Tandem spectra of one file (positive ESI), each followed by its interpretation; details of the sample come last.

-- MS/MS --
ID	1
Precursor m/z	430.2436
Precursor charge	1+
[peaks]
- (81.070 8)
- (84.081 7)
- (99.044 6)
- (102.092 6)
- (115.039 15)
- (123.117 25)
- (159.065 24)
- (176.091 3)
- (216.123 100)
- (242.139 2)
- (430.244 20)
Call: Composition C21H36NO8+; not identified further. Class: Carboxylic acids and derivatives. It comes off at 190 s.
Assigned peaks: 81.070 C6H9+; 84.081 C5H10N+; 99.044 C5H7O2+; 102.092 C5H12NO+; 115.039 C5H7O3+; 123.117 C9H15+; 159.065 C7H11O4+; 216.123 C10H18NO4+; 430.244 C21H36NO8+ precursor

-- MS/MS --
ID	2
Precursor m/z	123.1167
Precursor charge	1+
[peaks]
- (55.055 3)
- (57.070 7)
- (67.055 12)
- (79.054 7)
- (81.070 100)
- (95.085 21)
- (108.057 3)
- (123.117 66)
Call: Composition C9H15+; not identified further. It comes off at 199 s.
Assigned peaks: 57.070 C4H9+; 67.055 C5H7+; 79.054 C6H7+; 81.070 C6H9+; 95.085 C7H11+; 123.117 C9H15+ precursor

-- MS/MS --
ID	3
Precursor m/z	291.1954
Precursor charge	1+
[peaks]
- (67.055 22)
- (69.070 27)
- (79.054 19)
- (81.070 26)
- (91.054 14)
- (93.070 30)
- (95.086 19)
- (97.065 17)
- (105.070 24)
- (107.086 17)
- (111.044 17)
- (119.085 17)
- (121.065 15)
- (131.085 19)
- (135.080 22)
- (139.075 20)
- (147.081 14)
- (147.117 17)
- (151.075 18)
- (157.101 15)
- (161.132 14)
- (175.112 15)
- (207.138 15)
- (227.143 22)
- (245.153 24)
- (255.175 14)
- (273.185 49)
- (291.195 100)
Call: Composition C18H27O3+; not identified further. It comes off at 217 s.
Assigned peaks: 67.055 C5H7+; 69.070 C5H9+; 79.054 C6H7+; 81.070 C6H9+; 91.054 C7H7+; 93.070 C7H9+; 95.086 C7H11+; 97.065 C6H9O+; 105.070 C8H9+; 107.086 C8H11+; 111.044 C6H7O2+; 119.085 C9H11+; 121.065 C8H9O+; 131.085 C10H11+; 135.080 C9H11O+; 139.075 C8H11O2+; 147.081 C10H11O+; 147.117 C11H15+; 151.075 C9H11O2+; 157.101 C12H13+; 161.132 C12H17+; 175.112 C12H15O+; 207.138 C13H19O2+; 227.143 C16H19O+; 245.153 C16H21O2+; 255.175 C18H23O+; 273.185 C18H25O2+; 291.195 C18H27O3+ precursor

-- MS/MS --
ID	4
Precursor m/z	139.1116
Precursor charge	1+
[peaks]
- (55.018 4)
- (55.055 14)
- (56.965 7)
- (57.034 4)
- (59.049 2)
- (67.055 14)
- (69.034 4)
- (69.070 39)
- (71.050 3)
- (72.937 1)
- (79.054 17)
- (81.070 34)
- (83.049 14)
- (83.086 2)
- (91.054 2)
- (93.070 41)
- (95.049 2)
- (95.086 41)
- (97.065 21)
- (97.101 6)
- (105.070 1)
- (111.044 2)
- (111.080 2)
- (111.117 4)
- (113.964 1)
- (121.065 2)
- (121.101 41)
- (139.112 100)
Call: Composition C9H15O+; not identified further. It comes off at 201 s.
Assigned peaks: 55.018 C3H3O+; 55.055 C4H7+; 57.034 C3H5O+; 59.049 C3H7O+; 67.055 C5H7+; 69.034 C4H5O+; 69.070 C5H9+; 71.050 C4H7O+; 79.054 C6H7+; 81.070 C6H9+; 83.049 C5H7O+; 83.086 C6H11+; 91.054 C7H7+; 93.070 C7H9+; 95.049 C6H7O+; 95.086 C7H11+; 97.065 C6H9O+; 97.101 C7H13+; 111.080 C7H11O+; 111.117 C8H15+; 139.112 C9H15O+ precursor

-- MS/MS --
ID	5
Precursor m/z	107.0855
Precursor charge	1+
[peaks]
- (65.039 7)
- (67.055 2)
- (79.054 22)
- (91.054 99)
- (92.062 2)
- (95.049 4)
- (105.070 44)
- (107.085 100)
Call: Composition C8H11+; not identified further. Possibly formed in the source. It comes off at 177 s.
Assigned peaks: 65.039 C5H5+; 79.054 C6H7+; 91.054 C7H7+; 107.085 C8H11+ precursor

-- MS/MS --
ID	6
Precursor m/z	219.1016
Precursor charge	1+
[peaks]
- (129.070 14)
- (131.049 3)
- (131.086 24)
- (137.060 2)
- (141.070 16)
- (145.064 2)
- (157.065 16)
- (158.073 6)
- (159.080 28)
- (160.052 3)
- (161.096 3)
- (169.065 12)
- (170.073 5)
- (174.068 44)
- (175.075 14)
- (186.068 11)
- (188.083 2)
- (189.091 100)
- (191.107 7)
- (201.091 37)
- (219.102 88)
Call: Composition C13H15O3+; not identified further. Possibly formed in the source. It comes off at 183 s.
Assigned peaks: 129.070 C10H9+; 131.086 C10H11+; 141.070 C11H9+; 157.065 C11H9O+; 159.080 C11H11O+; 169.065 C12H9O+; 174.068 C11H10O2+•; 175.075 C11H11O2+; 186.068 C12H10O2+•; 189.091 C12H13O2+; 191.107 C12H15O2+; 201.091 C13H13O2+; 219.102 C13H15O3+ precursor

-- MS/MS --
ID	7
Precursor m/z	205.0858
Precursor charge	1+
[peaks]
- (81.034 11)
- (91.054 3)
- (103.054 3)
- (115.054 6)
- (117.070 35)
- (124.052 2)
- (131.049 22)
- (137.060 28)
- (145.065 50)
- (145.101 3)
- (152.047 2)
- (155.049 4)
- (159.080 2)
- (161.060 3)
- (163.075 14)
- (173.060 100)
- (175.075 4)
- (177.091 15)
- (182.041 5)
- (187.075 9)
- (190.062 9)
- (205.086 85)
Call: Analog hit: Sinapyl alcohol | COc1cc(C=CCO)cc(OC)c1O | [M+H-H2O]+ | delta +12.0000 | +C. That gives C12H13O3+. The link is tentative. It comes off at 203 s.
Assigned peaks: 91.054 C7H7+; 103.054 C8H7+; 115.054 C9H7+; 117.070 C9H9+; 131.049 C9H7O+; 137.060 C8H9O2+; 145.065 C10H9O+; 155.049 C11H7O+; 161.060 C10H9O2+; 173.060 C11H9O2+; 177.091 C11H13O2+; 205.086 C12H13O3+ precursor

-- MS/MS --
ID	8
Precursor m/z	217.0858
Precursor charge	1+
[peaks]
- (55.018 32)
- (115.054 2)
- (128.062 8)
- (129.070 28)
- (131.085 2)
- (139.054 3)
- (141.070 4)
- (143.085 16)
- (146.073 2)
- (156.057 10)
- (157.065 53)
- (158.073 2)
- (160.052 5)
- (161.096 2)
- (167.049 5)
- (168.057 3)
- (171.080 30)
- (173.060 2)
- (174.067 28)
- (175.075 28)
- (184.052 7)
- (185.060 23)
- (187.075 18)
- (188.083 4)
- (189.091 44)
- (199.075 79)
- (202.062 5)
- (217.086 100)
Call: Composition C13H13O3+; not identified further. It comes off at 198 s.
Assigned peaks: 55.018 C3H3O+; 129.070 C10H9+; 141.070 C11H9+; 143.085 C11H11+; 156.057 C11H8O+•; 157.065 C11H9O+; 167.049 C12H7O+; 171.080 C12H11O+; 174.067 C11H10O2+•; 175.075 C11H11O2+; 185.060 C12H9O2+; 187.075 C12H11O2+; 189.091 C12H13O2+; 199.075 C13H11O2+; 217.086 C13H13O3+ precursor

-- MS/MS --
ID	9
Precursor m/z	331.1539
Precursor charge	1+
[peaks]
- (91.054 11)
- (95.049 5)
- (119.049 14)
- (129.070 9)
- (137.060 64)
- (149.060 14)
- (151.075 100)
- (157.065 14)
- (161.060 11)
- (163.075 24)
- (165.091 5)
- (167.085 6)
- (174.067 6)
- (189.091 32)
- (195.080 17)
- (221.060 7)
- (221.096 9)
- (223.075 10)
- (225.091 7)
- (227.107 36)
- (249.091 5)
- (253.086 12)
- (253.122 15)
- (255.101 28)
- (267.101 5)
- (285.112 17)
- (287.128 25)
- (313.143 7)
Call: Composition C19H23O5+; not identified further. It comes off at 214 s.
Assigned peaks: 91.054 C7H7+; 95.049 C6H7O+; 119.049 C8H7O+; 129.070 C10H9+; 137.060 C8H9O2+; 149.060 C9H9O2+; 151.075 C9H11O2+; 157.065 C11H9O+; 161.060 C10H9O2+; 163.075 C10H11O2+; 165.091 C10H13O2+; 167.085 C13H11+; 189.091 C12H13O2+; 195.080 C14H11O+; 221.096 C16H13O+; 225.091 C15H13O2+; 227.107 C15H15O2+; 249.091 C17H13O2+; 253.086 C16H13O3+; 253.122 C17H17O2+; 255.101 C16H15O3+; 267.101 C17H15O3+; 285.112 C17H17O4+; 287.128 C17H19O4+; 313.143 C19H21O4+

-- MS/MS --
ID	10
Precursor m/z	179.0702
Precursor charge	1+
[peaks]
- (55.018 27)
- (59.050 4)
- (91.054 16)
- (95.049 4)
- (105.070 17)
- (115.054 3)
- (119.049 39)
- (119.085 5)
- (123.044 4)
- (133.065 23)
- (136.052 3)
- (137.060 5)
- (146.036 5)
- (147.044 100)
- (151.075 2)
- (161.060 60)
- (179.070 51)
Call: Coniferyl aldehyde, C10H10O3, [M+H]+, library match (level 2). SMILES COc1cc(C=CC=O)ccc1O. Belongs to Benzenoids / Phenols. It comes off at 196 s.
Assigned peaks: 55.018 C3H3O+; 91.054 C7H7+ benzyl/tropylium; 95.049 C6H7O+; 105.070 C8H9+; 115.054 C9H7+; 119.049 C8H7O+; 123.044 C7H7O2+ (piece *c1ccc(O)c(OC)c1); 133.065 C9H9O+; 137.060 C8H9O2+; 147.044 C9H7O2+ coumaroyl acylium; 151.075 C9H11O2+; 161.060 C10H9O2+; 179.070 C10H11O3+ precursor

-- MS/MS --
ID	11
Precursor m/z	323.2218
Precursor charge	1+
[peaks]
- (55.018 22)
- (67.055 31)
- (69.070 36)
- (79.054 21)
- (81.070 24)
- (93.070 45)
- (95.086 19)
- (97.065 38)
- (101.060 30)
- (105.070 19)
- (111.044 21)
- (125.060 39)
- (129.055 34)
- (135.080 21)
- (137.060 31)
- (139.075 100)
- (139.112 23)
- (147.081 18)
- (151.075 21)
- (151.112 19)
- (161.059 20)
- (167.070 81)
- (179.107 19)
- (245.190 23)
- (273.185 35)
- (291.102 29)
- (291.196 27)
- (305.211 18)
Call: Composition C19H31O4+; not identified further. It comes off at 218 s.
Assigned peaks: 55.018 C3H3O+; 67.055 C5H7+; 69.070 C5H9+; 79.054 C6H7+; 81.070 C6H9+; 93.070 C7H9+; 95.086 C7H11+; 97.065 C6H9O+; 101.060 C5H9O2+; 105.070 C8H9+; 111.044 C6H7O2+; 125.060 C7H9O2+; 129.055 C6H9O3+; 135.080 C9H11O+; 137.060 C8H9O2+; 139.075 C8H11O2+; 139.112 C9H15O+; 147.081 C10H11O+; 151.075 C9H11O2+; 151.112 C10H15O+; 161.059 C10H9O2+; 167.070 C9H11O3+; 179.107 C11H15O2+; 245.190 C17H25O+; 273.185 C18H25O2+; 291.196 C18H27O3+; 305.211 C19H29O3+

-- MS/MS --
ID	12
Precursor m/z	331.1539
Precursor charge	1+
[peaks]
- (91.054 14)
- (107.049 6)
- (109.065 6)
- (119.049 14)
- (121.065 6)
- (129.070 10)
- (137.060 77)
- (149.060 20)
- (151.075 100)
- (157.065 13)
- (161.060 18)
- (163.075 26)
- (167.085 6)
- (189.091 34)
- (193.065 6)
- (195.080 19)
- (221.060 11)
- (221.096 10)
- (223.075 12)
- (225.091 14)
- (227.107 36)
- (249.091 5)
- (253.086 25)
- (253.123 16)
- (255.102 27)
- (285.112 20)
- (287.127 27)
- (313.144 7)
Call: Composition C19H23O5+; not identified further. It comes off at 185 s.
Assigned peaks: 91.054 C7H7+; 107.049 C7H7O+; 109.065 C7H9O+; 119.049 C8H7O+; 121.065 C8H9O+; 129.070 C10H9+; 137.060 C8H9O2+; 149.060 C9H9O2+; 151.075 C9H11O2+; 157.065 C11H9O+; 161.060 C10H9O2+; 163.075 C10H11O2+; 167.085 C13H11+; 189.091 C12H13O2+; 195.080 C14H11O+; 221.096 C16H13O+; 225.091 C15H13O2+; 227.107 C15H15O2+; 249.091 C17H13O2+; 253.086 C16H13O3+; 253.123 C17H17O2+; 255.102 C16H15O3+; 285.112 C17H17O4+; 287.127 C17H19O4+; 313.144 C19H21O4+

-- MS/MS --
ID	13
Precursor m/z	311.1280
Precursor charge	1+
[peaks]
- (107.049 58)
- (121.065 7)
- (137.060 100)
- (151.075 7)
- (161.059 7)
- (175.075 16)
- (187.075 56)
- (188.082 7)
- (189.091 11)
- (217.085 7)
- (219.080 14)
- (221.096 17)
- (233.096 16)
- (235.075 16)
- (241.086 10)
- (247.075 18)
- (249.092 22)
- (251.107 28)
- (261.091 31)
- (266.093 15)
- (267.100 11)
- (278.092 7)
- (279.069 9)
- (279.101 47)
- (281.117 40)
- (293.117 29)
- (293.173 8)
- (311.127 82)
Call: Composition C19H19O4+; not identified further. It comes off at 176 s.
Assigned peaks: 107.049 C7H7O+; 121.065 C8H9O+; 137.060 C8H9O2+; 151.075 C9H11O2+; 161.059 C10H9O2+; 175.075 C11H11O2+; 187.075 C12H11O2+; 189.091 C12H13O2+; 217.085 C13H13O3+; 219.080 C16H11O+; 221.096 C16H13O+; 233.096 C17H13O+; 235.075 C16H11O2+; 241.086 C15H13O3+; 247.075 C17H11O2+; 249.092 C17H13O2+; 251.107 C17H15O2+; 261.091 C18H13O2+; 266.093 C17H14O3+•; 279.101 C18H15O3+; 281.117 C18H17O3+; 293.117 C19H17O3+; 311.127 C19H19O4+ precursor

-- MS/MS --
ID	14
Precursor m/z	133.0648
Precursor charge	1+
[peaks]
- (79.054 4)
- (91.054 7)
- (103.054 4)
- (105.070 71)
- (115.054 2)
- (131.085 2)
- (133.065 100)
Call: Composition C9H9O+; not identified further. It comes off at 171 s.
Assigned peaks: 79.054 C6H7+; 91.054 C7H7+; 103.054 C8H7+; 105.070 C8H9+; 133.065 C9H9O+ precursor

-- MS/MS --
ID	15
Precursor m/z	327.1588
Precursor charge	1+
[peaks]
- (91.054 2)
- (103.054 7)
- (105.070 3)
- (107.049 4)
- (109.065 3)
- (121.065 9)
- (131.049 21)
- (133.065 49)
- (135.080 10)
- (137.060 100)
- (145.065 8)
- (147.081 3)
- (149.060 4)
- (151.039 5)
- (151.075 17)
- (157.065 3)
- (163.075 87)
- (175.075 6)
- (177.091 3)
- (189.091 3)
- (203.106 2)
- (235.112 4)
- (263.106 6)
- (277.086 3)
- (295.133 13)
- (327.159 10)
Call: Composition C20H23O4+; not identified further. It comes off at 207 s.
Assigned peaks: 103.054 C8H7+; 121.065 C8H9O+; 131.049 C9H7O+; 133.065 C9H9O+; 135.080 C9H11O+; 137.060 C8H9O2+; 145.065 C10H9O+; 149.060 C9H9O2+; 151.039 C8H7O3+; 151.075 C9H11O2+; 163.075 C10H11O2+; 175.075 C11H11O2+; 263.106 C18H15O2+; 295.133 C19H19O3+; 327.159 C20H23O4+ precursor
Possible structures (probability): 0.30 Secoisolariciresinol, COc1cc(CC(CO)C(CO)Cc2ccc(O)c(OC)c2)ccc1O as [M+H-2H2O]+; 0.03 COc1ccc2c(c1)CC(C1COc3ccc(OC)cc3C1)CO2 as [M+H]+; 0.67 none of these

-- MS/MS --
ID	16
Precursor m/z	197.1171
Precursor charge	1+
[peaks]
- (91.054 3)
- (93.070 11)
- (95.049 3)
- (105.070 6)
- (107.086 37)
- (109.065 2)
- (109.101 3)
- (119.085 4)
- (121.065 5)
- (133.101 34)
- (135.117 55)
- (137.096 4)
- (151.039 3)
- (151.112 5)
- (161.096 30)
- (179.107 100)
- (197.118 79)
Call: Neutral formula C11H16O3 ([M+H]+); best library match Loliolide, SMILES CC1(C)CC(O)CC2(C)OC(=O)C=C12. Belongs to Benzofurans. It comes off at 178 s.
Assigned peaks: 91.054 C7H7+; 93.070 C7H9+; 95.049 C6H7O+; 105.070 C8H9+; 107.086 C8H11+; 109.065 C7H9O+; 109.101 C8H13+; 119.085 C9H11+; 121.065 C8H9O+; 133.101 C10H13+; 135.117 C10H15+; 137.096 C9H13O+; 151.112 C10H15O+; 161.096 C11H13O+; 179.107 C11H15O2+; 197.118 C11H17O3+ precursor

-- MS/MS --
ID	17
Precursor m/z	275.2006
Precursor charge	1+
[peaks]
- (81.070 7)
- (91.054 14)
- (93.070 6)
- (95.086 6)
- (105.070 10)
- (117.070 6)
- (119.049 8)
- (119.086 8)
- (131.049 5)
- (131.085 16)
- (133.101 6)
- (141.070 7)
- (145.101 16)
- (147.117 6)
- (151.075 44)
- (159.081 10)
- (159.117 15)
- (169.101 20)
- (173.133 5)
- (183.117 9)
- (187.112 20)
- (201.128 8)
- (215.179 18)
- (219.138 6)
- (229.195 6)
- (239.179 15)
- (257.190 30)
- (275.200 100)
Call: Composition C18H27O2+; not identified further. It comes off at 215 s.
Assigned peaks: 81.070 C6H9+; 91.054 C7H7+; 93.070 C7H9+; 95.086 C7H11+; 105.070 C8H9+; 117.070 C9H9+; 119.049 C8H7O+; 119.086 C9H11+; 131.049 C9H7O+; 131.085 C10H11+; 133.101 C10H13+; 141.070 C11H9+; 145.101 C11H13+; 147.117 C11H15+; 151.075 C9H11O2+; 159.081 C11H11O+; 159.117 C12H15+; 173.133 C13H17+; 187.112 C13H15O+; 201.128 C14H17O+; 215.179 C16H23+; 219.138 C14H19O2+; 229.195 C17H25+; 239.179 C18H23+; 257.190 C18H25O+; 275.200 C18H27O2+ precursor

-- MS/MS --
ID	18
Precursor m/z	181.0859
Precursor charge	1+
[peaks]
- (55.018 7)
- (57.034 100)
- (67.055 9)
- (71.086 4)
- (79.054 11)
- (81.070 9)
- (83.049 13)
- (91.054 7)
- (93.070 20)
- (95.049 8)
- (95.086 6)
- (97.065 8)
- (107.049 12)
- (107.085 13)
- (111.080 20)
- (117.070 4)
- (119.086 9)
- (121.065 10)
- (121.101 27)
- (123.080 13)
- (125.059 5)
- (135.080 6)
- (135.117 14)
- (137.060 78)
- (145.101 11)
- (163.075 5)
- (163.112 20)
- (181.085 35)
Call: Composition C10H13O3+; not identified further. It comes off at 213 s.
Assigned peaks: 55.018 C3H3O+; 57.034 C3H5O+; 67.055 C5H7+; 79.054 C6H7+; 81.070 C6H9+; 83.049 C5H7O+; 91.054 C7H7+; 93.070 C7H9+; 95.049 C6H7O+; 95.086 C7H11+; 97.065 C6H9O+; 107.049 C7H7O+; 107.085 C8H11+; 111.080 C7H11O+; 117.070 C9H9+; 119.086 C9H11+; 121.065 C8H9O+; 123.080 C8H11O+; 125.059 C7H9O2+; 135.080 C9H11O+; 137.060 C8H9O2+; 163.075 C10H11O2+; 181.085 C10H13O3+ precursor

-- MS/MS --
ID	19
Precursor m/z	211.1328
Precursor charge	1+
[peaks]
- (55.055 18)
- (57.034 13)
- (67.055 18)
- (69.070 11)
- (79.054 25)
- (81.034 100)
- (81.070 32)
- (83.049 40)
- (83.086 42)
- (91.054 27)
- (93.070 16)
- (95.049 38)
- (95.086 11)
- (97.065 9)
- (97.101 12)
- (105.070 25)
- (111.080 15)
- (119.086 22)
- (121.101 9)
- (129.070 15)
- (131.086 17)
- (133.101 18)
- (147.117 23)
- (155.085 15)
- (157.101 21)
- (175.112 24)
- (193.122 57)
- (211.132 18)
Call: Composition C12H19O3+; not identified further. It comes off at 215 s.
Assigned peaks: 55.055 C4H7+; 57.034 C3H5O+; 67.055 C5H7+; 69.070 C5H9+; 79.054 C6H7+; 81.034 C5H5O+; 81.070 C6H9+; 83.049 C5H7O+; 83.086 C6H11+; 91.054 C7H7+; 93.070 C7H9+; 95.049 C6H7O+; 95.086 C7H11+; 97.065 C6H9O+; 97.101 C7H13+; 105.070 C8H9+; 111.080 C7H11O+; 119.086 C9H11+; 129.070 C10H9+; 131.086 C10H11+; 133.101 C10H13+; 147.117 C11H15+; 157.101 C12H13+; 175.112 C12H15O+; 193.122 C12H17O2+; 211.132 C12H19O3+ precursor

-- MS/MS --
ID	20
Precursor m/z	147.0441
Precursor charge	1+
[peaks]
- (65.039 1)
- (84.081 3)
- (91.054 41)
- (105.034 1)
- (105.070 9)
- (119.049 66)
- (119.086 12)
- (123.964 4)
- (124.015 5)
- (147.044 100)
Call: Composition C9H7O2+; not identified further. It comes off at 190 s.
Assigned peaks: 91.054 C7H7+; 119.049 C8H7O+; 147.044 C9H7O2+ precursor

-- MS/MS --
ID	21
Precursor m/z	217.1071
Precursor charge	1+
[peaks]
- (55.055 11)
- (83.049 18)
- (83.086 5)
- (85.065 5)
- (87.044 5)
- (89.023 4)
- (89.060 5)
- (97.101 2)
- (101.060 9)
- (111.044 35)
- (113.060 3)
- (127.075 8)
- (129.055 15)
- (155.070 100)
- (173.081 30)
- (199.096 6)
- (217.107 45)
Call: Composition C10H17O5+; not identified further. It comes off at 164 s.
Assigned peaks: 55.055 C4H7+; 83.049 C5H7O+; 83.086 C6H11+; 85.065 C5H9O+; 87.044 C4H7O2+; 89.023 C3H5O3+; 89.060 C4H9O2+; 101.060 C5H9O2+; 111.044 C6H7O2+; 127.075 C7H11O2+; 129.055 C6H9O3+; 155.070 C8H11O3+; 173.081 C8H13O4+; 199.096 C10H15O4+; 217.107 C10H17O5+ precursor

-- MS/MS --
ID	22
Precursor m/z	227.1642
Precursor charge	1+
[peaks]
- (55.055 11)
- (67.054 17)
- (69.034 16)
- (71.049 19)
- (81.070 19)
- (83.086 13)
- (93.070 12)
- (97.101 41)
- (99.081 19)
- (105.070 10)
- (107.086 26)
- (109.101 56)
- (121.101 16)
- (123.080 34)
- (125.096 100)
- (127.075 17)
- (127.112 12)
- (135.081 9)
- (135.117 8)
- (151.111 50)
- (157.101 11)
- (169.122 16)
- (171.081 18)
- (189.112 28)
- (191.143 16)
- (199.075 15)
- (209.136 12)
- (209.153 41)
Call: Composition C13H23O3+; not identified further. It comes off at 181 s.
Assigned peaks: 55.055 C4H7+; 67.054 C5H7+; 69.034 C4H5O+; 71.049 C4H7O+; 81.070 C6H9+; 83.086 C6H11+; 93.070 C7H9+; 97.101 C7H13+; 99.081 C6H11O+; 105.070 C8H9+; 107.086 C8H11+; 109.101 C8H13+; 123.080 C8H11O+; 125.096 C8H13O+; 127.075 C7H11O2+; 127.112 C8H15O+; 135.117 C10H15+; 151.111 C10H15O+; 157.101 C12H13+; 169.122 C10H17O2+; 191.143 C13H19O+; 209.153 C13H21O2+

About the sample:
Source given for the study: environmental samples
Mass spectrometer: Q Exactive
Method: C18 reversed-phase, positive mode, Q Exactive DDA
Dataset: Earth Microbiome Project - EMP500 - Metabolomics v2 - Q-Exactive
